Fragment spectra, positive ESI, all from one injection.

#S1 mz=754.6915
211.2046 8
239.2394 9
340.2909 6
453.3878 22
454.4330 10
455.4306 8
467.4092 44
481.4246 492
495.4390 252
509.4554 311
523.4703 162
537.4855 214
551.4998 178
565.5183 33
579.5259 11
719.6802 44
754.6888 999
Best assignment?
triacylglycerol; TG 43:0; C46H88O6; [M+NH4]+. Only the total of carbons and double bonds is known. It comes off at 9.9 min.
Annotated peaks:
  754.6888 C46H92NO6+ (precursor)
  565.5183 C36H69O4+
  551.4998 C35H67O4+
  537.4855 C34H65O4+
  523.4703 C33H63O4+
  509.4554 C32H61O4+
  495.4390 C31H59O4+
  481.4246 C30H57O4+
  467.4092 C29H55O4+

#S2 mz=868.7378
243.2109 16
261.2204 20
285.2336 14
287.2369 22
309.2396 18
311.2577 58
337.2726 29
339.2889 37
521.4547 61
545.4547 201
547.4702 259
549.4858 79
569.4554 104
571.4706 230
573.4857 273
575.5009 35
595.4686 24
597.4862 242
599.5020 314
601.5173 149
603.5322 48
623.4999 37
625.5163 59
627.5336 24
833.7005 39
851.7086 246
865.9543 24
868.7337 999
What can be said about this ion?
[M+NH4]+ of TG 52:6, C55H94O6 (rule-based lipid annotation). It comes off at 9.9 min.
Annotated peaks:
  868.7337 C55H98NO6+ (precursor)
  851.7086 C55H95O6+
  833.7005 C55H93O5+
  627.5336 C41H71O4+
  625.5163 C41H69O4+
  623.4999 C41H67O4+
  603.5322 C39H71O4+
  601.5173 C39H69O4+
  599.5020 C39H67O4+
  597.4862 C39H65O4+
  595.4686 C39H63O4+
  575.5009 C37H67O4+
  573.4857 C37H65O4+
  571.4706 C37H63O4+
  569.4554 C37H61O4+
  549.4858 C35H65O4+
  547.4702 C35H63O4+
  545.4547 C35H61O4+
  521.4547 C33H61O4+
  339.2889 C21H39O3+
  337.2726 C21H37O3+
  311.2577 C19H35O3+
  287.2369 C20H31O+
  261.2204 C18H29O+
  243.2109 C18H27+

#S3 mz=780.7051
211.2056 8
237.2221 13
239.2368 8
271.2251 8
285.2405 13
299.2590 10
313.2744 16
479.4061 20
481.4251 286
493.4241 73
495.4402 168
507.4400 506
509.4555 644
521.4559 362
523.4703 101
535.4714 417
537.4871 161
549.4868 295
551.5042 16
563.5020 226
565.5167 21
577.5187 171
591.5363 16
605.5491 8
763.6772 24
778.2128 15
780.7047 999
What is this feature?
triacylglycerol; TG 45:1; C48H90O6; [M+NH4]+. It comes off at 9.9 min.
Annotated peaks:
  780.7047 C48H94NO6+ (precursor)
  577.5187 C37H69O4+
  563.5020 C36H67O4+
  549.4868 C35H65O4+
  537.4871 C34H65O4+
  535.4714 C34H63O4+
  523.4703 C33H63O4+
  521.4559 C33H61O4+
  509.4555 C32H61O4+
  507.4400 C32H59O4+
  495.4402 C31H59O4+
  493.4241 C31H57O4+
  481.4251 C30H57O4+

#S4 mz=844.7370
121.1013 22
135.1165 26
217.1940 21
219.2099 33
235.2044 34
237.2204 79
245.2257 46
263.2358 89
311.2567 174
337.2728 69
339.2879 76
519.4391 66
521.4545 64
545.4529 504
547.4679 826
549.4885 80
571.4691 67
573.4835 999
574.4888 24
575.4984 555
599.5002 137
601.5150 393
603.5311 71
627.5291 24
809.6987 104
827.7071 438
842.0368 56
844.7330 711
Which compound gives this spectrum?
Level 3: TG 50:4 | C53H94O6 | [M+NH4]+. It comes off at 10.0 min.
Annotated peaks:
  844.7330 C53H98NO6+ (precursor)
  827.7071 C53H95O6+
  809.6987 C53H93O5+
  603.5311 C39H71O4+
  601.5150 C39H69O4+
  599.5002 C39H67O4+
  571.4691 C37H63O4+
  549.4885 C35H65O4+
  545.4529 C35H61O4+
  521.4545 C33H61O4+
  519.4391 C33H59O4+
  339.2879 C21H39O3+
  337.2728 C21H37O3+
  311.2567 C19H35O3+
  263.2358 C18H31O+
  245.2257 C18H29+
  237.2204 C16H29O+

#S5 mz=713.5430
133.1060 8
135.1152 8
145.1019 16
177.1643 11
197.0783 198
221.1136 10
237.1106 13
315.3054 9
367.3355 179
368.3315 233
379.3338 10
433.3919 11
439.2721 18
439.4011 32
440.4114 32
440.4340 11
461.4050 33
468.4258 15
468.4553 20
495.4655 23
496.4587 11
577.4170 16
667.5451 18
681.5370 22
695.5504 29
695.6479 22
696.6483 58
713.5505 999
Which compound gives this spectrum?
Unassigned. It comes off at 10.0 min.

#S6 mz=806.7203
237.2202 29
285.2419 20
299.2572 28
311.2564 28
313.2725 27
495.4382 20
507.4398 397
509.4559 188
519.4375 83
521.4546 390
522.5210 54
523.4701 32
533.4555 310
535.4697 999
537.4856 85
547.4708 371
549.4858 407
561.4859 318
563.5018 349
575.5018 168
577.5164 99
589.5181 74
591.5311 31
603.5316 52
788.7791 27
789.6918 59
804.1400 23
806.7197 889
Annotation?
Level 3: TG 47:2 | C50H92O6 | [M+NH4]+. It comes off at 10.0 min.
Annotated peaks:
  806.7197 C50H96NO6+ (precursor)
  789.6918 C50H93O6+
  603.5316 C39H71O4+
  589.5181 C38H69O4+
  577.5164 C37H69O4+
  575.5018 C37H67O4+
  563.5018 C36H67O4+
  561.4859 C36H65O4+
  549.4858 C35H65O4+
  547.4708 C35H63O4+
  537.4856 C34H65O4+
  535.4697 C34H63O4+
  533.4555 C34H61O4+
  522.5210 C34H68NO2+
  521.4546 C33H61O4+
  519.4375 C33H59O4+
  509.4559 C32H61O4+
  507.4398 C32H59O4+

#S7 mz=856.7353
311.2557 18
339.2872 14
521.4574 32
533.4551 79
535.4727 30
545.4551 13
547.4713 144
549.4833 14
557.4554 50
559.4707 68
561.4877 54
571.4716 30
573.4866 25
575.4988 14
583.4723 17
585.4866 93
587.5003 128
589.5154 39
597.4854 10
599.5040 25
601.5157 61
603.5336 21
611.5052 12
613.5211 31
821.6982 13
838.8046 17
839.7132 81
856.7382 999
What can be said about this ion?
Level 3: TG 51:5 | C54H94O6 | [M+NH4]+. It comes off at 10.0 min.
Annotated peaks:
  856.7382 C54H98NO6+ (precursor)
  839.7132 C54H95O6+
  821.6982 C54H93O5+
  613.5211 C40H69O4+
  611.5052 C40H67O4+
  603.5336 C39H71O4+
  601.5157 C39H69O4+
  599.5040 C39H67O4+
  597.4854 C39H65O4+
  589.5154 C38H69O4+
  587.5003 C38H67O4+
  585.4866 C38H65O4+
  583.4723 C38H63O4+
  573.4866 C37H65O4+
  571.4716 C37H63O4+
  561.4877 C36H65O4+
  559.4707 C36H63O4+
  557.4554 C36H61O4+
  547.4713 C35H63O4+
  545.4551 C35H61O4+
  535.4727 C34H63O4+
  533.4551 C34H61O4+
  521.4574 C33H61O4+
  339.2872 C21H39O3+

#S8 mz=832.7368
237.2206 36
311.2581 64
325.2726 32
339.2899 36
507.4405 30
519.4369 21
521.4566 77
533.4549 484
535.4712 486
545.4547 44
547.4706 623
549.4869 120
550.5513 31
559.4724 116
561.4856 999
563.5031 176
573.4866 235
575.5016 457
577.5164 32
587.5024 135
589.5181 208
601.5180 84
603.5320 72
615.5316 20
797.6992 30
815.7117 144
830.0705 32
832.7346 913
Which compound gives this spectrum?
[M+NH4]+ of TG 49:3, C52H94O6 (rule-based lipid annotation). It comes off at 10.0 min.
Annotated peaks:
  832.7346 C52H98NO6+ (precursor)
  815.7117 C52H95O6+
  603.5320 C39H71O4+
  601.5180 C39H69O4+
  589.5181 C38H69O4+
  587.5024 C38H67O4+
  575.5016 C37H67O4+
  573.4866 C37H65O4+
  563.5031 C36H67O4+
  561.4856 C36H65O4+
  559.4724 C36H63O4+
  549.4869 C35H65O4+
  547.4706 C35H63O4+
  545.4547 C35H61O4+
  535.4712 C34H63O4+
  533.4549 C34H61O4+
  521.4566 C33H61O4+
  311.2581 C19H35O3+

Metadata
Organism: Homo sapiens
Dose: 200 uM
Genotype: scrambled control
Time: 24 hours
Medium: delipidated serum DMEM
Treatment: BSA-oleic acid
Material: cells
Strain: HuH-7_Lok
Method: positive mode QTOF
Title: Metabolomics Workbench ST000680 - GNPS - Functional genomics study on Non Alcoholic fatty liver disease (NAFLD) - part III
